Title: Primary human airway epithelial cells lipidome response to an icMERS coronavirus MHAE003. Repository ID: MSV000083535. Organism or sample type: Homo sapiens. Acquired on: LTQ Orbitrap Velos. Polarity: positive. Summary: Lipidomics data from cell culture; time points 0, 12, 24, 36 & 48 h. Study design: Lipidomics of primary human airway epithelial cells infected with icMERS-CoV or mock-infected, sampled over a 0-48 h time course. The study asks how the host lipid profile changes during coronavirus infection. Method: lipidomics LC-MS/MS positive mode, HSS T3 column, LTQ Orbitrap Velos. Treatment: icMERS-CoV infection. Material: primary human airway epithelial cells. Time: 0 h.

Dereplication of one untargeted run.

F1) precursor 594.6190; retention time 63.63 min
95.0856:9 (C7H11+)
97.1012:4 (C7H13+)
109.1012:7 (C8H13+)
123.1168:4 (C9H15+)
239.2369:14 (C16H31O+)
240.2403:3
267.2682:50 (C18H35O+)
268.2719:16
268.2981:4 (C18H38N+)
282.2792:6 (C18H36NO+)
295.2995:53 (C20H39O+)
296.3044:19
300.3259:3 (C19H42NO+)
310.3104:8 (C20H40NO+)
323.3307:27 (C22H43O+)
324.3378:12
338.3415:9 (C22H44NO+)
352.3930:6 (C24H50N+)
366.3728:4 (C24H48NO+)
576.6071:14 (C39H78NO+ (H2O lost))
577.6112:7
594.6177:100 (C39H80NO2+ (precursor))
Assignment: Best formula C39H79NO2 as [M+H]+; not identified further.

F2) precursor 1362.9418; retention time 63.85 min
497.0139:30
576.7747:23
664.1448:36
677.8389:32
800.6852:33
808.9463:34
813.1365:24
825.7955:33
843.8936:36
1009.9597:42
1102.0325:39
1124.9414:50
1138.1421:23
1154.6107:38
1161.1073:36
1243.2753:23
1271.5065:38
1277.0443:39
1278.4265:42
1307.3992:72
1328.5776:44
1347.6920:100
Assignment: No confident match or formula.

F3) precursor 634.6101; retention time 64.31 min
95.0854:2
109.1011:2
121.1010:3
135.1165:2
250.2529:2
252.2683:27 (C17H34N+)
264.2683:100 (C18H34N+)
265.2716:8
266.2750:6
267.2787:2
282.2789:20 (C18H36NO+)
370.3669:2
616.6014:7 (C41H78NO2+ (H2O lost))
Assignment: Lipid: Cer 18:1;O2/23:1 (C41H79NO3, [M+H]+).

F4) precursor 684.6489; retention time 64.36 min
93.0700:2
95.0855:5 (C7H11+)
97.1012:4 (C7H13+)
109.1012:4
121.1012:4
123.1167:3
135.1169:3
149.0444:3
225.0428:2
252.2683:13 (C17H34N+)
254.2841:3
264.2685:52 (C18H34N+)
265.2524:20 (C18H33O+)
270.2787:7 (C17H36NO+)
282.2791:100 (C18H36NO+)
300.2896:38 (C18H38NO2+)
318.3003:4
359.0286:5
384.3828:3
630.6165:3
648.6283:15 (C42H82NO3+ (2 H2O lost))
666.6398:13 (C42H84NO4+ (H2O lost))
Assignment: The ion is C42H86NO5+.

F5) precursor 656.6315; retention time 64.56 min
95.0856:2
252.2685:12 (C17H34N+)
262.2530:3
264.2685:100 (C18H34N+)
282.2791:18 (C18H36NO+)
290.2842:7 (C20H36N+)
292.2998:15 (C20H38N+)
310.3104:3
Assignment: [M+H-H2O]+ of Cer 18:1;O2/26:2, C44H83NO3 (rule-based lipid annotation).

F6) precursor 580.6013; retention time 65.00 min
95.0855:19 (C7H11+)
97.1012:19 (C7H13+)
109.1011:24 (C8H13+)
111.1169:13 (C8H15+)
123.1167:21 (C9H15+)
125.0958:8 (C8H13O+)
149.1322:7 (C11H17+)
225.2207:13 (C15H29O+)
240.2683:60 (C16H34N+)
243.1736:12
258.2782:12 (C16H36NO+)
268.3001:20 (C18H38N+)
282.3154:24 (C19H40N+)
296.3304:25 (C20H42N+)
298.3089:11 (C19H40NO+)
300.3260:14 (C19H42NO+)
312.3259:8 (C20H42NO+)
324.3619:20 (C22H46N+)
506.5649:15 (C35H72N+ (C3H6O2 lost))
534.5601:74 (C36H72NO+ (C2H6O lost))
550.5890:12 (C37H76NO+ (CH2O lost))
562.5908:100 (C38H76NO+ (H2O lost))
Assignment: C38H78NO2+; most likely C38H77NO2 as [M+H]+. No structure assigned.

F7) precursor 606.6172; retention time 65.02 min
95.0856:2 (C7H11+)
97.1012:1 (C7H13+)
109.1013:1 (C8H13+)
111.1171:1 (C8H15+)
123.1169:1 (C9H15+)
240.2687:1 (C16H34N+)
266.2845:5 (C18H36N+)
267.2874:1
284.2951:9 (C18H38NO+)
285.2985:2
340.3578:13 (C22H46NO+)
341.3608:3
588.6082:4 (C40H78NO+ (H2O lost))
589.6107:2
606.6168:100 (C40H80NO2+ (precursor))
Assignment: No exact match. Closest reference: Cer 40:1;O2 ([M+H]+ 622.6133), shifted by -15.9949 (-O). Formula C40H79NO2, [M+H]+. Likely change: one oxygen fewer (a deoxy form). The scaffold is a hypothesis.

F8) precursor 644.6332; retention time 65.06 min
252.2682:13 (C17H34N+)
264.2683:100 (C18H34N+)
278.2838:6 (C19H36N+)
282.2789:21 (C18H36NO+)
292.2996:13 (C20H38N+)
310.3101:2
626.6233:3
644.6279:3 (C43H82NO2+ (precursor))
Assignment: ceramide; Cer 18:1;O2/25:1; C43H83NO3; [M+H-H2O]+. Double-bond positions are not determined.

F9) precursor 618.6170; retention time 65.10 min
252.2684:25 (C17H34N+)
264.2684:100 (C18H34N+)
278.2476:2
278.2840:3
282.2790:21 (C18H36NO+)
292.2997:3
354.3729:3
600.6077:2
618.6193:3 (C41H80NO2+ (precursor))
Assignment: ceramide; Cer 18:1;O2/23:0; C41H81NO3; [M+H-H2O]+. Double-bond positions are not determined.

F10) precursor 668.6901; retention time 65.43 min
156.1381:8 (C9H18NO+)
324.3619:24 (C22H46N+)
352.3932:30 (C24H50N+)
394.4405:14 (C27H56N+)
408.4562:8 (C28H58N+)
412.4148:8 (C26H54NO2+)
422.4717:15 (C29H60N+)
436.4877:14 (C30H62N+)
440.4459:100 (C28H58NO2+)
454.4612:20 (C29H60NO2+)
468.4772:88 (C30H62NO2+)
482.4924:40 (C31H64NO2+)
496.5084:12 (C32H66NO2+)
510.5242:14 (C33H68NO2+)
524.5397:8 (C34H70NO2+)
580.6011:6 (C38H78NO2+ (C5H12O lost))
594.6165:9 (C39H80NO2+ (C4H10O lost))
608.6329:13 (C40H82NO2+ (C3H8O lost))
622.6490:18 (C41H84NO2+ (C2H6O lost))
634.6858:11
650.6808:19 (C43H88NO2+ (H2O lost))
668.6874:11 (C43H90NO3+ (precursor))
Assignment: Best ion formula, uncertain: C43H90NO3+.

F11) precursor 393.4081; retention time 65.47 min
95.0855:30 (C7H11+)
97.1011:14 (C7H13+)
99.0806:1
99.1168:1
109.1011:21 (C8H13+)
111.1168:8 (C8H15+)
123.1167:13 (C9H15+)
125.1323:3 (C9H17+)
137.1323:6 (C10H17+)
139.1479:1
151.1479:2 (C11H19+)
165.1635:1 (C12H21+)
179.1790:1
294.3156:3
295.3193:1
305.3196:2 (C22H41+ (C5H12O lost))
323.3303:3 (C22H43O+ (C5H10 lost))
375.3982:9 (C27H51+ (H2O lost))
393.4087:100 (C27H53O+ (precursor))
Assignment: C27H53O+; most likely C27H52O as [M+H]+. No structure assigned.
Chance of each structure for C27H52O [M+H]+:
  heptacos-18-en-2-one, CCCCCCCCC=CCCCCCCCCCCCCCCCC(C)=O: 0.09
  CCCCCCCCC=CCCCCCCCCCCCC(=O)CCCCC (in silico): 0.04
  heptacos-18-en-10-one, CCCCCCCCC=CCCCCCCCC(=O)CCCCCCCCC: 0.03
  CCCCCCCCC=CCCCCCCCCCCCCCC(=O)CCC (in silico): 0.03
  none of these: 0.81

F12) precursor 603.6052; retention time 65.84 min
93.0698:18 (C7H9+)
95.0855:100 (C7H11+)
97.1012:57 (C7H13+)
107.0854:18 (C8H11+)
109.1012:100 (C8H13+)
111.1169:38 (C8H15+)
113.0597:12 (C6H9O2+)
121.1011:35 (C9H13+)
123.1168:70 (C9H15+)
125.1323:13 (C9H17+)
135.1167:39 (C10H15+)
137.1323:54 (C10H17+)
149.1324:25 (C11H17+)
151.1479:30 (C11H19+)
163.1481:14 (C12H19+)
165.1636:23 (C12H21+)
179.1795:13 (C13H23+)
183.1378:13 (C11H19O2+)
247.2413:12 (C18H31+)
265.2524:24 (C18H33O+)
266.2840:52
573.6085:17
Assignment: Precursor ion composition C41H79O2+; no structure assigned.

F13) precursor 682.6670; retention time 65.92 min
95.0855:6 (C7H11+)
97.1011:3
109.1011:4
123.1167:2
252.2681:5 (C17H34N+)
264.2684:42 (C18H34N+)
265.2522:14 (C18H33O+)
270.2781:2
282.2789:63 (C18H36NO+)
292.2995:5 (C20H38N+)
300.2894:63 (C18H38NO2+)
310.3102:6 (C20H40NO+)
311.2941:3
318.2999:24 (C18H40NO3+)
328.3203:7 (C20H42NO2+)
346.3316:3
354.3730:3
382.4037:16 (C25H52NO+)
624.6279:4
628.6356:2
646.6492:21 (C43H84NO2+ (2 H2O lost))
664.6594:100 (C43H86NO3+ (H2O lost))
Assignment: C43H88NO4+; most likely C43H87NO4 as [M+H]+. No structure assigned. Likely class: Sphingolipids.

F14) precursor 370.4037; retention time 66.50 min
95.0857:1 (C7H11+)
109.1010:1 (C8H13+)
135.1170:1
147.1169:1
161.1322:1
300.3253:1 (C19H42NO+ (C5H10 lost))
352.3931:11 (C24H50N+ (H2O lost))
370.4037:100 (C24H52NO+ (precursor))
Assignment: The ion is C24H52NO+.

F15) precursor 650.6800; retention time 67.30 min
95.0856:2 (C7H11+)
97.1011:1 (C7H13+)
109.1010:1 (C8H13+)
267.2690:2 (C18H35O+)
284.2941:2 (C18H38NO+)
285.2981:2
295.2993:7 (C20H39O+)
323.3305:12 (C22H43O+)
324.3618:2 (C22H46N+)
328.3574:1 (C21H46NO+)
338.3422:2 (C22H44NO+)
351.3612:2 (C24H47O+)
352.3932:2 (C24H50N+)
356.3877:1 (C23H50NO+)
366.3724:2 (C24H48NO+)
382.4034:2 (C25H52NO+)
383.4077:3
620.6694:2 (C42H86NO+ (CH2O lost))
621.6724:3
631.6586:1
632.6724:7 (C43H86NO+ (H2O lost))
650.6798:100 (C43H88NO2+ (precursor))
Assignment: Best ion formula, uncertain: C43H88NO2+.

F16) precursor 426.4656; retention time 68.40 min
324.3621:3
338.3777:100 (C23H48N+ (C5H12O lost))
339.3858:4
340.3932:9 (C23H50N+ (C5H10O lost))
356.3884:74 (C23H50NO+ (C5H10 lost))
382.4404:4
426.4667:63 (C28H60NO+ (precursor))
Assignment: The ion is C28H60NO+. Likely class: Organonitrogen compounds.

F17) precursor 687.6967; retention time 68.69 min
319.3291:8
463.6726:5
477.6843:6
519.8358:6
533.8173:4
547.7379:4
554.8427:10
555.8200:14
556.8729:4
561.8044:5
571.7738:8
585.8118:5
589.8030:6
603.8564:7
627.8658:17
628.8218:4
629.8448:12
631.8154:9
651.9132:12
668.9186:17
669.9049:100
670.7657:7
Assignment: Unassigned.

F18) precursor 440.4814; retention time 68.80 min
310.3466:70 (C21H44N+)
311.3545:8
312.3622:33 (C21H46N+)
328.3573:100 (C21H46NO+)
396.4557:4
440.4825:83 (C29H62NO+ (precursor))
Assignment: The ion is C29H62NO+.

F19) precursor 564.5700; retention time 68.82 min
270.2791:3
282.3155:3
298.3104:100 (C19H40NO+)
326.3416:6 (C21H44NO+)
Assignment: The ion is C37H74NO2+.

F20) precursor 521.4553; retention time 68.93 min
93.0699:11 (C7H9+)
95.0855:83 (C7H11+)
97.1012:33 (C7H13+)
107.0853:10 (C8H11+)
109.1011:56 (C8H13+)
111.0804:4 (C7H11O+)
111.1168:19 (C8H15+)
121.1011:34 (C9H13+)
123.1167:31 (C9H15+)
135.1167:31 (C10H15+)
137.1323:16 (C10H17+)
139.1114:5 (C9H15O+)
149.1322:13 (C11H17+)
163.1479:5 (C12H19+)
183.1744:7 (C12H23O+)
211.2057:16 (C14H27O+)
219.2104:11 (C16H27+)
237.2211:17 (C16H29O+)
252.2684:7
264.2684:9
265.2691:6
521.4560:100 (C33H61O4+ (precursor))
Assignment: The ion is C33H61O4+. Likely class: Glycerolipids.

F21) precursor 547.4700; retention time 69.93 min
93.0699:29 (C7H9+)
95.0855:100 (C7H11+)
97.0648:7 (C6H9O+)
97.1011:53 (C7H13+)
107.0855:31 (C8H11+)
109.1011:61 (C8H13+)
111.0804:10 (C7H11O+)
111.1168:26 (C8H15+)
121.1011:96 (C9H13+)
123.1167:39 (C9H15+)
125.0960:8 (C8H13O+)
135.1167:83 (C10H15+)
137.1322:29 (C10H17+)
139.1115:10 (C9H15O+)
149.1323:35 (C11H17+)
151.1480:9 (C11H19+)
153.1270:9 (C10H17O+)
163.1479:13 (C12H19+)
191.1790:7 (C14H23+)
219.2105:24 (C16H27+)
237.2210:34 (C16H29O+)
547.4717:80 (C35H63O4+ (precursor))
Assignment: The ion is C35H63O4+. Likely class: Glycerolipids.

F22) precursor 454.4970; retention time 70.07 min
101.0961:5 (C6H13O+)
118.1225:3
254.2839:11 (C17H36N+)
272.2947:10 (C17H38NO+)
282.3153:31 (C19H40N+)
284.3311:36 (C19H42N+)
286.3102:3
296.3310:3
300.3258:100 (C19H42NO+)
310.3461:18 (C21H44N+)
338.3768:5 (C23H48N+)
340.3924:4 (C23H50N+)
352.3936:4
356.3882:4 (C23H50NO+ (C7H14 lost))
366.4093:67 (C25H52N+ (C5H12O lost))
367.4174:3
368.4242:6 (C25H54N+ (C5H10O lost))
380.4265:4
384.4196:52 (C25H54NO+ (C5H10 lost))
398.4354:28 (C26H56NO+ (C4H8 lost))
410.4705:3
454.4977:50 (C30H64NO+ (precursor))
Assignment: The ion is C30H64NO+.

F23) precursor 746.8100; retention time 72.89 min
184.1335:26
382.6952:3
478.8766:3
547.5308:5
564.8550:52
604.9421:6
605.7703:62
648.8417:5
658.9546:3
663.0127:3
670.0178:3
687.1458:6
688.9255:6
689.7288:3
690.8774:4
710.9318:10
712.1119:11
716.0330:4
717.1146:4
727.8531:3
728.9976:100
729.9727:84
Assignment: Not annotated.

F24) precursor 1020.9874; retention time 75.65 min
95.0854:18 (C7H11+)
97.1008:11 (C7H13+)
109.1012:15 (C8H13+)
110.0012:5
115.9910:5
123.1171:6 (C9H15+)
156.8937:6
205.9128:5
229.8545:5
270.7964:5
397.3091:5 (C27H41O2+)
409.2360:6
602.1994:5
621.4315:5
649.7284:9
663.6288:100 (C43H83O4+)
719.6912:46 (C47H91O4+)
861.7444:6
1012.4189:6
Assignment: triacylglycerol; TG 62:0; C65H126O6; [M+NH4]+. Only the total of carbons and double bonds is known.

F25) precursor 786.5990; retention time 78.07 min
184.0755:100 (C12H10NO+)
184.9362:9
504.5902:5
534.5756:2
601.7550:2
645.8528:3
701.5277:4 (C43H74O5P+ (CH11NO3 lost))
726.9314:5
727.8314:7
728.8574:10
729.8796:3
745.1063:2
751.3468:3
768.2203:9
769.0516:13
770.0222:7
Assignment: The ion is C44H85NO8P+. Likely class: Glycerophospholipids.

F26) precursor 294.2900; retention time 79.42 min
96.0804:2
98.0963:5 (C6H12N+)
100.1120:8 (C6H14N+)
124.1117:2
138.1277:5 (C9H16N+)
140.1432:100 (C9H18N+)
141.1382:3
153.1386:3
164.1428:2
165.1470:2
180.1743:9 (C12H22N+)
182.1901:36 (C12H24N+)
195.1853:70 (C12H23N2+ (C6H13N lost))
197.2010:3
234.1842:2
237.2321:28 (C15H29N2+ (C3H7N lost))
277.2622:3
294.2932:21 (C18H36N3+ (precursor))
Assignment: C18H36N3+; most likely C18H35N3 as [M+H]+. No structure assigned.

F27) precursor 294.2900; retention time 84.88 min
98.0963:4 (C6H12N+)
99.0917:3
100.1120:5 (C6H14N+)
124.1124:2
138.1274:4 (C9H16N+)
140.1432:100 (C9H18N+)
180.1744:16 (C12H22N+)
182.1901:37 (C12H24N+)
195.1853:65 (C12H23N2+ (C6H13N lost))
197.2006:4
237.1971:2
237.2321:27 (C15H29N2+ (C3H7N lost))
277.2645:4
294.2915:52 (C18H36N3+ (precursor))
Assignment: C18H36N3+; most likely C18H35N3 as [M+H]+. No structure assigned.
